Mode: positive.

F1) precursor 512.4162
133.086 (100) "C6H13O3+"
89.060 (75) "C4H9O2+"
327.200 (29) "C14H31O8+"
177.113 (20) "C8H17O4+"
283.172 (7)
107.069 (5) "C4H11O3+"
211.097 (5) "C11H15O4+"
ID: Likely formula C26H54O8 ([M+NH4]+, ion C26H58NO8+). Likely class: Organooxygen compounds. Estimated probability 0.96. Retention time: 425 s.
Ranked candidates for C26H54O8 [M+NH4]+: 0.30 Dodecylheptaglycol, CCCCCCCCCCCCOCCOCCOCCOCCOCCOCCOCCO; 0.05 CCCCCCCCCCC(C)OCCOCCOCCOCCOCCOCCOCCO (in silico); 0.65 something else

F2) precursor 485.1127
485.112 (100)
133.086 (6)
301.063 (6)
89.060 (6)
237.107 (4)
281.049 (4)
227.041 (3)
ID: Composition C23H21F3N2NaO3S+; not identified further. Another ion of the same compound would help confirm this. Estimated probability 0.90. Retention time: 456 s.

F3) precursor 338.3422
338.342 (100) "C22H44NO+ precursor"
97.101 (93) "C7H13+"
83.086 (89) "C6H11+"
149.133 (81) "C11H17+"
135.117 (76) "C10H15+"
114.092 (74) "C6H12NO+"
95.085 (61) "C7H11+"
121.101 (57) "C9H13+"
97.065 (53) "C6H9O+"
321.317 (52) "C22H41O+"
ID: Composition C22H44NO+; not identified further. Estimated probability 1.00. Retention time: 548 s.

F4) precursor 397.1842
209.080 (100)
397.181 (65) "C18H30NaO8+ precursor"
123.042 (58)
267.122 (56)
121.066 (56) "C8H9O+"
193.083 (34) "C9H14NaO3+"
266.106 (33)
223.091 (32)
237.111 (32)
210.078 (30)
ID: Likely formula C18H30O8 ([M+Na]+, ion C18H30NaO8+). Estimated probability 0.93. Retention time: 711 s.

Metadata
Mass spectrometer: maXis
Run type: blank
Dataset: Urine Storage Study 5.16.22
Repository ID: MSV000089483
